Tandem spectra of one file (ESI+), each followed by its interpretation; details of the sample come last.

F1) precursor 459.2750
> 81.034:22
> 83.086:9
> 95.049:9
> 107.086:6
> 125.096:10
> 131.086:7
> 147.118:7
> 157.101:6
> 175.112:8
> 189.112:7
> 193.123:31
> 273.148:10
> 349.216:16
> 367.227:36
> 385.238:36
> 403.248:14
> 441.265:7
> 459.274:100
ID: Composition C27H39O6+; not identified further. RT 6.3 min.
Assigned peaks: 459.274 = C27H39O6+ (precursor); 441.265 = C27H37O5+ loss of H2O; 403.248 = C24H35O5+ loss of C3H4O; 385.238 = C24H33O4+ loss of C3H6O2; 367.227 = C24H31O3+ loss of C3H8O3; 349.216 = C24H29O2+; 273.148 = C17H21O3+; 193.123 = C12H17O2+; 189.112 = C9H17O4+; 175.112 = C12H15O+; 157.101 = C12H13+; 147.118 = C11H15+; 131.086 = C10H11+; 125.096 = C8H13O+; 107.086 = C8H11+; 95.049 = C6H7O+; 83.086 = C6H11+; 81.034 = C5H5O+

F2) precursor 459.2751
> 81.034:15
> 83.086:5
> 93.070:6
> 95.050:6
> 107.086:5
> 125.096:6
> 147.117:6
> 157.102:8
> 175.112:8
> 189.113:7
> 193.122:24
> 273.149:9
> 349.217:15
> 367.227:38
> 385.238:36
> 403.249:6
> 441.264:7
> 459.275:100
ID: Composition C27H39O6+; not identified further. RT 6.2 min.
Assigned peaks: 459.275 = C27H39O6+ (precursor); 441.264 = C27H37O5+ loss of H2O; 403.249 = C24H35O5+ loss of C3H4O; 385.238 = C24H33O4+ loss of C3H6O2; 367.227 = C24H31O3+ loss of C3H8O3; 349.217 = C24H29O2+; 273.149 = C17H21O3+; 193.122 = C12H17O2+; 189.113 = C9H17O4+; 175.112 = C12H15O+; 157.102 = C12H13+; 147.117 = C11H15+; 125.096 = C8H13O+; 107.086 = C8H11+; 95.050 = C6H7O+; 93.070 = C7H9+; 83.086 = C6H11+; 81.034 = C5H5O+

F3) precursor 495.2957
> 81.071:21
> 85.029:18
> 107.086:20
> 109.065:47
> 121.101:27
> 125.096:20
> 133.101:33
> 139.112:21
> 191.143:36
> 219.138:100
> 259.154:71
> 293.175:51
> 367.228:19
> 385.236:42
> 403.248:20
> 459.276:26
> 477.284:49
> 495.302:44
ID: Composition C27H43O8+; not identified further. RT 6.3 min.
Assigned peaks: 495.302 = C27H43O8+ (precursor); 477.284 = C27H41O7+ loss of H2O; 459.276 = C27H39O6+ loss of 2 H2O; 403.248 = C24H35O5+ loss of C3H8O3; 385.236 = C24H33O4+; 367.228 = C24H31O3+; 293.175 = C17H25O4+; 259.154 = C13H23O5+; 219.138 = C14H19O2+; 191.143 = C13H19O+; 139.112 = C9H15O+; 133.101 = C10H13+; 125.096 = C8H13O+; 121.101 = C9H13+; 109.065 = C7H9O+; 107.086 = C8H11+; 85.029 = C4H5O2+; 81.071 = C6H9+

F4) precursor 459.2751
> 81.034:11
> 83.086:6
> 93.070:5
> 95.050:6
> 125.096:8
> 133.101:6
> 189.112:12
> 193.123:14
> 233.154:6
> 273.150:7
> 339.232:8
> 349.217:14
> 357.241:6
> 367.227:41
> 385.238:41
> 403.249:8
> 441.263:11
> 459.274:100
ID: Composition C27H39O6+; not identified further. RT 6.3 min.
Assigned peaks: 459.274 = C27H39O6+ (precursor); 441.263 = C27H37O5+ loss of H2O; 403.249 = C24H35O5+ loss of C3H4O; 385.238 = C24H33O4+ loss of C3H6O2; 367.227 = C24H31O3+ loss of C3H8O3; 357.241 = C23H33O3+; 349.217 = C24H29O2+; 339.232 = C23H31O2+; 273.150 = C17H21O3+; 233.154 = C15H21O2+; 193.123 = C12H17O2+; 189.112 = C9H17O4+; 133.101 = C10H13+; 125.096 = C8H13O+; 95.050 = C6H7O+; 93.070 = C7H9+; 83.086 = C6H11+; 81.034 = C5H5O+

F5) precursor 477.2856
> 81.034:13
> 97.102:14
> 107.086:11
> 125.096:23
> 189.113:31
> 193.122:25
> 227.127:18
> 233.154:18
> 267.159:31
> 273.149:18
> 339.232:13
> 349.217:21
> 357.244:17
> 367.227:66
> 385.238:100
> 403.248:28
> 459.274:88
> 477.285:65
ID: Composition C27H41O7+; not identified further. RT 6.4 min.
Assigned peaks: 477.285 = C27H41O7+ (precursor); 459.274 = C27H39O6+ loss of H2O; 403.248 = C24H35O5+ loss of C3H6O2; 385.238 = C24H33O4+ loss of C3H8O3; 367.227 = C24H31O3+; 357.244 = C23H33O3+; 349.217 = C24H29O2+; 339.232 = C23H31O2+; 273.149 = C17H21O3+; 267.159 = C15H23O4+; 233.154 = C15H21O2+; 193.122 = C12H17O2+; 189.113 = C9H17O4+; 125.096 = C8H13O+; 107.086 = C8H11+; 97.102 = C7H13+; 81.034 = C5H5O+

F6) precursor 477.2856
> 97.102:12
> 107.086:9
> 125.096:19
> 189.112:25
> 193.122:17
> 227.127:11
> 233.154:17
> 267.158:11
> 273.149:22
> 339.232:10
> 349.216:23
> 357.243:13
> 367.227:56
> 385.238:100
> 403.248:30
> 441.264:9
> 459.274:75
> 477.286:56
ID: Composition C27H41O7+; not identified further. RT 6.3 min.
Assigned peaks: 477.286 = C27H41O7+ (precursor); 459.274 = C27H39O6+ loss of H2O; 441.264 = C27H37O5+ loss of 2 H2O; 403.248 = C24H35O5+ loss of C3H6O2; 385.238 = C24H33O4+ loss of C3H8O3; 367.227 = C24H31O3+; 357.243 = C23H33O3+; 349.216 = C24H29O2+; 339.232 = C23H31O2+; 273.149 = C17H21O3+; 267.158 = C15H23O4+; 233.154 = C15H21O2+; 193.122 = C12H17O2+; 189.112 = C9H17O4+; 125.096 = C8H13O+; 107.086 = C8H11+; 97.102 = C7H13+

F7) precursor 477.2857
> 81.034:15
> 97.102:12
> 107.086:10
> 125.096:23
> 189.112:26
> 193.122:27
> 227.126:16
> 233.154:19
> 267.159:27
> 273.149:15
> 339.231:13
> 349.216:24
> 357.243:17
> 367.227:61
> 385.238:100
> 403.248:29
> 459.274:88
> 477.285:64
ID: Composition C27H41O7+; not identified further. RT 6.4 min.
Assigned peaks: 477.285 = C27H41O7+ (precursor); 459.274 = C27H39O6+ loss of H2O; 403.248 = C24H35O5+ loss of C3H6O2; 385.238 = C24H33O4+ loss of C3H8O3; 367.227 = C24H31O3+; 357.243 = C23H33O3+; 349.216 = C24H29O2+; 339.231 = C23H31O2+; 273.149 = C17H21O3+; 267.159 = C15H23O4+; 233.154 = C15H21O2+; 193.122 = C12H17O2+; 189.112 = C9H17O4+; 125.096 = C8H13O+; 107.086 = C8H11+; 97.102 = C7H13+; 81.034 = C5H5O+

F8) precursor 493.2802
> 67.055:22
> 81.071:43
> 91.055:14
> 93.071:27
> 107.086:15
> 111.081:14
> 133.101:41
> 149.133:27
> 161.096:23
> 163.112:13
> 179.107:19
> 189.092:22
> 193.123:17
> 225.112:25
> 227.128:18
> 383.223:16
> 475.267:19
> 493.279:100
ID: Ion formula probably C27H41O8+. RT 6.3 min.
Assigned peaks: 493.279 = C27H41O8+ (precursor); 475.267 = C27H39O7+ loss of H2O; 383.223 = C24H31O4+; 227.128 = C12H19O4+; 225.112 = C12H17O4+; 193.123 = C12H17O2+; 189.092 = C12H13O2+; 179.107 = C11H15O2+; 163.112 = C11H15O+; 161.096 = C11H13O+; 149.133 = C11H17+; 133.101 = C10H13+; 111.081 = C7H11O+; 107.086 = C8H11+; 93.071 = C7H9+; 91.055 = C7H7+; 81.071 = C6H9+; 67.055 = C5H7+

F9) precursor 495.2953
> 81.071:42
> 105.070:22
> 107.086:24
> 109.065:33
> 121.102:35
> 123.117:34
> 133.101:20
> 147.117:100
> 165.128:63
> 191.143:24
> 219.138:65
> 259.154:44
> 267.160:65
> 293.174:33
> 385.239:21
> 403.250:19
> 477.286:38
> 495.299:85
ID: Composition C27H43O8+; not identified further. RT 6.3 min.
Assigned peaks: 495.299 = C27H43O8+ (precursor); 477.286 = C27H41O7+ loss of H2O; 403.250 = C24H35O5+ loss of C3H8O3; 385.239 = C24H33O4+; 293.174 = C17H25O4+; 267.160 = C15H23O4+; 259.154 = C13H23O5+; 219.138 = C14H19O2+; 191.143 = C13H19O+; 165.128 = C11H17O+; 147.117 = C11H15+; 133.101 = C10H13+; 123.117 = C9H15+; 121.102 = C9H13+; 109.065 = C7H9O+; 107.086 = C8H11+; 105.070 = C8H9+; 81.071 = C6H9+

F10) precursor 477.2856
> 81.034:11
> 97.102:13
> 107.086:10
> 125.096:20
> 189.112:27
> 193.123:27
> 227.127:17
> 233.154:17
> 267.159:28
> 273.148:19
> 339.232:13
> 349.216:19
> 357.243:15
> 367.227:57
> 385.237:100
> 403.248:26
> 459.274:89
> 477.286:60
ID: Composition C27H41O7+; not identified further. RT 6.2 min.
Assigned peaks: 477.286 = C27H41O7+ (precursor); 459.274 = C27H39O6+ loss of H2O; 403.248 = C24H35O5+ loss of C3H6O2; 385.237 = C24H33O4+ loss of C3H8O3; 367.227 = C24H31O3+; 357.243 = C23H33O3+; 349.216 = C24H29O2+; 339.232 = C23H31O2+; 273.148 = C17H21O3+; 267.159 = C15H23O4+; 233.154 = C15H21O2+; 227.127 = C12H19O4+; 193.123 = C12H17O2+; 189.112 = C9H17O4+; 125.096 = C8H13O+; 107.086 = C8H11+; 97.102 = C7H13+; 81.034 = C5H5O+

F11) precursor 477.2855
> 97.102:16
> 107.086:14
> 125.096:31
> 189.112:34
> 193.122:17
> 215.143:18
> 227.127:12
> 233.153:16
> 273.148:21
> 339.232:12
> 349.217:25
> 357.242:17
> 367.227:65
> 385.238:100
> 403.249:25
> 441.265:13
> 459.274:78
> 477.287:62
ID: Composition C27H41O7+; not identified further. RT 6.3 min.
Assigned peaks: 477.287 = C27H41O7+ (precursor); 459.274 = C27H39O6+ loss of H2O; 441.265 = C27H37O5+ loss of 2 H2O; 403.249 = C24H35O5+ loss of C3H6O2; 385.238 = C24H33O4+ loss of C3H8O3; 367.227 = C24H31O3+; 357.242 = C23H33O3+; 349.217 = C24H29O2+; 339.232 = C23H31O2+; 273.148 = C17H21O3+; 233.153 = C15H21O2+; 227.127 = C12H19O4+; 215.143 = C15H19O+; 193.122 = C12H17O2+; 189.112 = C9H17O4+; 125.096 = C8H13O+; 107.086 = C8H11+; 97.102 = C7H13+

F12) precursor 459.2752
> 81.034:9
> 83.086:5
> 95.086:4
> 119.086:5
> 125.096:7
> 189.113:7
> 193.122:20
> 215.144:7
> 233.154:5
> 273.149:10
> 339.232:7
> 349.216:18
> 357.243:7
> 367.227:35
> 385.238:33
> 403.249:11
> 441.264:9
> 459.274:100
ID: Composition C27H39O6+; not identified further. RT 6.4 min.
Assigned peaks: 459.274 = C27H39O6+ (precursor); 441.264 = C27H37O5+ loss of H2O; 403.249 = C24H35O5+ loss of C3H4O; 385.238 = C24H33O4+ loss of C3H6O2; 367.227 = C24H31O3+ loss of C3H8O3; 357.243 = C23H33O3+; 349.216 = C24H29O2+; 339.232 = C23H31O2+; 273.149 = C17H21O3+; 233.154 = C15H21O2+; 215.144 = C15H19O+; 193.122 = C12H17O2+; 189.113 = C9H17O4+; 125.096 = C8H13O+; 119.086 = C9H11+; 95.086 = C7H11+; 83.086 = C6H11+; 81.034 = C5H5O+

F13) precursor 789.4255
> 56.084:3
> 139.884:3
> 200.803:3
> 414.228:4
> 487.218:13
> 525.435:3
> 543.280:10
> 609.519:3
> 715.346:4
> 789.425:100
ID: Unknown. RT 6.5 min.

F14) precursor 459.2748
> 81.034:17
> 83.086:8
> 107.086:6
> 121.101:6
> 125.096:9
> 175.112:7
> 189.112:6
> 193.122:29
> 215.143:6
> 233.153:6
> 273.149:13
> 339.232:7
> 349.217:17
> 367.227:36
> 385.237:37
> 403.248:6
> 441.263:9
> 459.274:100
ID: Composition C27H39O6+; not identified further. RT 6.4 min.
Assigned peaks: 459.274 = C27H39O6+ (precursor); 441.263 = C27H37O5+ loss of H2O; 403.248 = C24H35O5+ loss of C3H4O; 385.237 = C24H33O4+ loss of C3H6O2; 367.227 = C24H31O3+ loss of C3H8O3; 349.217 = C24H29O2+; 339.232 = C23H31O2+; 273.149 = C17H21O3+; 233.153 = C15H21O2+; 215.143 = C15H19O+; 193.122 = C12H17O2+; 189.112 = C9H17O4+; 175.112 = C12H15O+; 125.096 = C8H13O+; 121.101 = C9H13+; 107.086 = C8H11+; 83.086 = C6H11+; 81.034 = C5H5O+

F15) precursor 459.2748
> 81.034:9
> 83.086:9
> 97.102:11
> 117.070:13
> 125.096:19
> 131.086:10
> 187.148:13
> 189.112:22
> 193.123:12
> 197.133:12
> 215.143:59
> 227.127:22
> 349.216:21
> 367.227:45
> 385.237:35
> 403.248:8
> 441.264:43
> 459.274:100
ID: Composition C27H39O6+; not identified further. RT 6.2 min.
Assigned peaks: 459.274 = C27H39O6+ (precursor); 441.264 = C27H37O5+ loss of H2O; 403.248 = C24H35O5+ loss of C3H4O; 385.237 = C24H33O4+ loss of C3H6O2; 367.227 = C24H31O3+ loss of C3H8O3; 349.216 = C24H29O2+; 227.127 = C12H19O4+; 215.143 = C15H19O+; 197.133 = C15H17+; 193.123 = C12H17O2+; 189.112 = C9H17O4+; 187.148 = C14H19+; 131.086 = C10H11+; 125.096 = C8H13O+; 117.070 = C9H9+; 97.102 = C7H13+; 83.086 = C6H11+; 81.034 = C5H5O+

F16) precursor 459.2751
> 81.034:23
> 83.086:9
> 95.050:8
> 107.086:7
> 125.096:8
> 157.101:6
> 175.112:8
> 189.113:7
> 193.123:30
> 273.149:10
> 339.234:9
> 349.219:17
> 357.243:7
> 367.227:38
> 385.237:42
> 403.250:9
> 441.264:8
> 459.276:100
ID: Composition C27H39O6+; not identified further. RT 6.4 min.
Assigned peaks: 459.276 = C27H39O6+ (precursor); 441.264 = C27H37O5+ loss of H2O; 403.250 = C24H35O5+ loss of C3H4O; 385.237 = C24H33O4+ loss of C3H6O2; 367.227 = C24H31O3+ loss of C3H8O3; 357.243 = C23H33O3+; 349.219 = C24H29O2+; 339.234 = C23H31O2+; 273.149 = C17H21O3+; 193.123 = C12H17O2+; 189.113 = C9H17O4+; 175.112 = C12H15O+; 157.101 = C12H13+; 125.096 = C8H13O+; 107.086 = C8H11+; 95.050 = C6H7O+; 83.086 = C6H11+; 81.034 = C5H5O+

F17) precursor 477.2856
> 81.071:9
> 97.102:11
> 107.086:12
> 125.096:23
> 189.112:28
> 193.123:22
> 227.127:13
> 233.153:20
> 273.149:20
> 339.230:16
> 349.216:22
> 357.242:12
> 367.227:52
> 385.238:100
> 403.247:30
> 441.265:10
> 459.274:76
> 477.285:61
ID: Composition C27H41O7+; not identified further. RT 6.4 min.
Assigned peaks: 477.285 = C27H41O7+ (precursor); 459.274 = C27H39O6+ loss of H2O; 441.265 = C27H37O5+ loss of 2 H2O; 403.247 = C24H35O5+ loss of C3H6O2; 385.238 = C24H33O4+ loss of C3H8O3; 367.227 = C24H31O3+; 357.242 = C23H33O3+; 349.216 = C24H29O2+; 273.149 = C17H21O3+; 233.153 = C15H21O2+; 193.123 = C12H17O2+; 189.112 = C9H17O4+; 125.096 = C8H13O+; 107.086 = C8H11+; 97.102 = C7H13+; 81.071 = C6H9+

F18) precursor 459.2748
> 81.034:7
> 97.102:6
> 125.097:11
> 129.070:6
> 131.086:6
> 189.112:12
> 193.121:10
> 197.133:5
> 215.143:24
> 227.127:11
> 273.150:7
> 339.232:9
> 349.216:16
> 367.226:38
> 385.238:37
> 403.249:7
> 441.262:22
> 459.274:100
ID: Composition C27H39O6+; not identified further. RT 6.3 min.
Assigned peaks: 459.274 = C27H39O6+ (precursor); 441.262 = C27H37O5+ loss of H2O; 403.249 = C24H35O5+ loss of C3H4O; 385.238 = C24H33O4+ loss of C3H6O2; 367.226 = C24H31O3+ loss of C3H8O3; 349.216 = C24H29O2+; 339.232 = C23H31O2+; 273.150 = C17H21O3+; 215.143 = C15H19O+; 197.133 = C15H17+; 189.112 = C9H17O4+; 131.086 = C10H11+; 129.070 = C10H9+; 125.097 = C8H13O+; 97.102 = C7H13+; 81.034 = C5H5O+

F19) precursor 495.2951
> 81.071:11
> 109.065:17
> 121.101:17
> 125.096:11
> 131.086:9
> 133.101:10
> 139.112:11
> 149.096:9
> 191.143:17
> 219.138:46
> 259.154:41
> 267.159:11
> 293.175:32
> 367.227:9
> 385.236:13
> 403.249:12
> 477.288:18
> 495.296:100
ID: Composition C27H43O8+; not identified further. RT 6.4 min.
Assigned peaks: 495.296 = C27H43O8+ (precursor); 477.288 = C27H41O7+ loss of H2O; 403.249 = C24H35O5+ loss of C3H8O3; 385.236 = C24H33O4+; 367.227 = C24H31O3+; 293.175 = C17H25O4+; 267.159 = C15H23O4+; 259.154 = C13H23O5+; 219.138 = C14H19O2+; 191.143 = C13H19O+; 149.096 = C10H13O+; 139.112 = C9H15O+; 133.101 = C10H13+; 131.086 = C10H11+; 125.096 = C8H13O+; 121.101 = C9H13+; 109.065 = C7H9O+; 81.071 = C6H9+

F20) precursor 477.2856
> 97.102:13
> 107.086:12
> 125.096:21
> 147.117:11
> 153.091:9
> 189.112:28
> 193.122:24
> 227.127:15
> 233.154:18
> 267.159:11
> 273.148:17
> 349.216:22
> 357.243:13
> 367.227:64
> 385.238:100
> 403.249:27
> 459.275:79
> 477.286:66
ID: Composition C27H41O7+; not identified further. RT 6.4 min.
Assigned peaks: 477.286 = C27H41O7+ (precursor); 459.275 = C27H39O6+ loss of H2O; 403.249 = C24H35O5+ loss of C3H6O2; 385.238 = C24H33O4+ loss of C3H8O3; 367.227 = C24H31O3+; 357.243 = C23H33O3+; 349.216 = C24H29O2+; 273.148 = C17H21O3+; 267.159 = C15H23O4+; 233.154 = C15H21O2+; 227.127 = C12H19O4+; 193.122 = C12H17O2+; 189.112 = C9H17O4+; 153.091 = C9H13O2+; 147.117 = C11H15+; 125.096 = C8H13O+; 107.086 = C8H11+; 97.102 = C7H13+

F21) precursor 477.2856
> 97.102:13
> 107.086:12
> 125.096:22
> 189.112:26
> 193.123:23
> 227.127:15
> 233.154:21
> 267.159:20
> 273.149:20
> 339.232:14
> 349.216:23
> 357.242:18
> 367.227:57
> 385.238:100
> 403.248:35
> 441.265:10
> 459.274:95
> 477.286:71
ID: Composition C27H41O7+; not identified further. RT 6.3 min.
Assigned peaks: 477.286 = C27H41O7+ (precursor); 459.274 = C27H39O6+ loss of H2O; 441.265 = C27H37O5+ loss of 2 H2O; 403.248 = C24H35O5+ loss of C3H6O2; 385.238 = C24H33O4+ loss of C3H8O3; 367.227 = C24H31O3+; 357.242 = C23H33O3+; 349.216 = C24H29O2+; 339.232 = C23H31O2+; 273.149 = C17H21O3+; 267.159 = C15H23O4+; 233.154 = C15H21O2+; 193.123 = C12H17O2+; 189.112 = C9H17O4+; 125.096 = C8H13O+; 107.086 = C8H11+; 97.102 = C7H13+

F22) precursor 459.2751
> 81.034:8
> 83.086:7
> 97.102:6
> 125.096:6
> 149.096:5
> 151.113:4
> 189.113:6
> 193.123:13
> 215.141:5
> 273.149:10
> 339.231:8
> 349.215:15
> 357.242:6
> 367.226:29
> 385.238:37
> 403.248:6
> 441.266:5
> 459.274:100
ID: Composition C27H39O6+; not identified further. RT 6.4 min.
Assigned peaks: 459.274 = C27H39O6+ (precursor); 441.266 = C27H37O5+ loss of H2O; 403.248 = C24H35O5+ loss of C3H4O; 385.238 = C24H33O4+ loss of C3H6O2; 367.226 = C24H31O3+ loss of C3H8O3; 357.242 = C23H33O3+; 349.215 = C24H29O2+; 339.231 = C23H31O2+; 273.149 = C17H21O3+; 193.123 = C12H17O2+; 189.113 = C9H17O4+; 151.113 = C10H15O+; 149.096 = C10H13O+; 125.096 = C8H13O+; 97.102 = C7H13+; 83.086 = C6H11+; 81.034 = C5H5O+

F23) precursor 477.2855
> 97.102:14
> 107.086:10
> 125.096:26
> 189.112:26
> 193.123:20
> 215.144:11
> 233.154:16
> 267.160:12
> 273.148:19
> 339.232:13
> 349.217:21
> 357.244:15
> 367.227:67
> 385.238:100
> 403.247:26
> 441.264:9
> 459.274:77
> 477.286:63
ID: Composition C27H41O7+; not identified further. RT 6.4 min.
Assigned peaks: 477.286 = C27H41O7+ (precursor); 459.274 = C27H39O6+ loss of H2O; 441.264 = C27H37O5+ loss of 2 H2O; 403.247 = C24H35O5+ loss of C3H6O2; 385.238 = C24H33O4+ loss of C3H8O3; 367.227 = C24H31O3+; 357.244 = C23H33O3+; 349.217 = C24H29O2+; 339.232 = C23H31O2+; 273.148 = C17H21O3+; 267.160 = C15H23O4+; 233.154 = C15H21O2+; 215.144 = C15H19O+; 193.123 = C12H17O2+; 189.112 = C9H17O4+; 125.096 = C8H13O+; 107.086 = C8H11+; 97.102 = C7H13+

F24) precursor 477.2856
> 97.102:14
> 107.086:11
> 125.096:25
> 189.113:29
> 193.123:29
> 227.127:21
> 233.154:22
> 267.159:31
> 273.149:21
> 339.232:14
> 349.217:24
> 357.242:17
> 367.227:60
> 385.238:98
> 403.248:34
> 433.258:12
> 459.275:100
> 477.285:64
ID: Composition C27H41O7+; not identified further. RT 6.3 min.
Assigned peaks: 477.285 = C27H41O7+ (precursor); 459.275 = C27H39O6+ loss of H2O; 433.258 = C25H37O6+ loss of C2H4O; 403.248 = C24H35O5+ loss of C3H6O2; 385.238 = C24H33O4+ loss of C3H8O3; 367.227 = C24H31O3+; 357.242 = C23H33O3+; 349.217 = C24H29O2+; 339.232 = C23H31O2+; 273.149 = C17H21O3+; 267.159 = C15H23O4+; 233.154 = C15H21O2+; 227.127 = C12H19O4+; 193.123 = C12H17O2+; 189.113 = C9H17O4+; 125.096 = C8H13O+; 107.086 = C8H11+; 97.102 = C7H13+

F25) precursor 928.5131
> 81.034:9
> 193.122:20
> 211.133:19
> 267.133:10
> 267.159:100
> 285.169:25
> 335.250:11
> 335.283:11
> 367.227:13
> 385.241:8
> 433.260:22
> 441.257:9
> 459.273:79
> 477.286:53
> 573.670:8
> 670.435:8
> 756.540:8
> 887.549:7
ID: No annotation. RT 6.3 min.

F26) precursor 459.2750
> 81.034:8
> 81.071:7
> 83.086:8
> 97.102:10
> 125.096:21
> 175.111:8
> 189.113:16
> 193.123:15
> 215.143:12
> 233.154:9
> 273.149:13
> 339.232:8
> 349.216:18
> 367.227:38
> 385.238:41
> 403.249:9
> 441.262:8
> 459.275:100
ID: Composition C27H39O6+; not identified further. RT 6.5 min.
Assigned peaks: 459.275 = C27H39O6+ (precursor); 403.249 = C24H35O5+ loss of C3H4O; 385.238 = C24H33O4+ loss of C3H6O2; 367.227 = C24H31O3+ loss of C3H8O3; 349.216 = C24H29O2+; 339.232 = C23H31O2+; 273.149 = C17H21O3+; 233.154 = C15H21O2+; 215.143 = C15H19O+; 193.123 = C12H17O2+; 189.113 = C9H17O4+; 175.111 = C12H15O+; 125.096 = C8H13O+; 97.102 = C7H13+; 83.086 = C6H11+; 81.071 = C6H9+; 81.034 = C5H5O+

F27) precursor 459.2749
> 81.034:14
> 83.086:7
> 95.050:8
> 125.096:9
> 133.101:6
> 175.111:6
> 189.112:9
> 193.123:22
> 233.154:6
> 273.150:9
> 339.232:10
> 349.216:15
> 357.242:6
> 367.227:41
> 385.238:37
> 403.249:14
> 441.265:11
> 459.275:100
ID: Composition C27H39O6+; not identified further. RT 6.3 min.
Assigned peaks: 459.275 = C27H39O6+ (precursor); 441.265 = C27H37O5+ loss of H2O; 403.249 = C24H35O5+ loss of C3H4O; 385.238 = C24H33O4+ loss of C3H6O2; 367.227 = C24H31O3+ loss of C3H8O3; 357.242 = C23H33O3+; 349.216 = C24H29O2+; 339.232 = C23H31O2+; 273.150 = C17H21O3+; 233.154 = C15H21O2+; 193.123 = C12H17O2+; 189.112 = C9H17O4+; 175.111 = C12H15O+; 133.101 = C10H13+; 125.096 = C8H13O+; 95.050 = C6H7O+; 83.086 = C6H11+; 81.034 = C5H5O+

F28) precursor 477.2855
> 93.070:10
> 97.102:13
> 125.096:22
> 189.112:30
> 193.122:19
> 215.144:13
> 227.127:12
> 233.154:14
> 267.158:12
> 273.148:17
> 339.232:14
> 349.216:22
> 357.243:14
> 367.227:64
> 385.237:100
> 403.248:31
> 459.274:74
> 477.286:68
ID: Composition C27H41O7+; not identified further. RT 6.3 min.
Assigned peaks: 477.286 = C27H41O7+ (precursor); 459.274 = C27H39O6+ loss of H2O; 403.248 = C24H35O5+ loss of C3H6O2; 385.237 = C24H33O4+ loss of C3H8O3; 367.227 = C24H31O3+; 357.243 = C23H33O3+; 349.216 = C24H29O2+; 339.232 = C23H31O2+; 273.148 = C17H21O3+; 267.158 = C15H23O4+; 233.154 = C15H21O2+; 227.127 = C12H19O4+; 215.144 = C15H19O+; 193.122 = C12H17O2+; 189.112 = C9H17O4+; 125.096 = C8H13O+; 97.102 = C7H13+; 93.070 = C7H9+

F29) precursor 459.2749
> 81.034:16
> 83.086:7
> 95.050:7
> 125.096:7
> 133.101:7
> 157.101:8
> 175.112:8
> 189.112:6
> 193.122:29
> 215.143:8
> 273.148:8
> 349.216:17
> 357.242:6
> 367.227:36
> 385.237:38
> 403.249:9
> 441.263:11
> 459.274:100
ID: Composition C27H39O6+; not identified further. RT 6.4 min.
Assigned peaks: 459.274 = C27H39O6+ (precursor); 441.263 = C27H37O5+ loss of H2O; 403.249 = C24H35O5+ loss of C3H4O; 385.237 = C24H33O4+ loss of C3H6O2; 367.227 = C24H31O3+ loss of C3H8O3; 357.242 = C23H33O3+; 349.216 = C24H29O2+; 273.148 = C17H21O3+; 215.143 = C15H19O+; 193.122 = C12H17O2+; 189.112 = C9H17O4+; 175.112 = C12H15O+; 157.101 = C12H13+; 133.101 = C10H13+; 125.096 = C8H13O+; 95.050 = C6H7O+; 83.086 = C6H11+; 81.034 = C5H5O+

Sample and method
Source: Quercus velutina
MS platform: Orbitrap Fusion
Study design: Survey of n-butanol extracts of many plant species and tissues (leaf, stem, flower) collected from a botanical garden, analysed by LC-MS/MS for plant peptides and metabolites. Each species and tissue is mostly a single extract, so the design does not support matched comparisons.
Material: leaf
Setting: botanical garden, adult live plants
Study: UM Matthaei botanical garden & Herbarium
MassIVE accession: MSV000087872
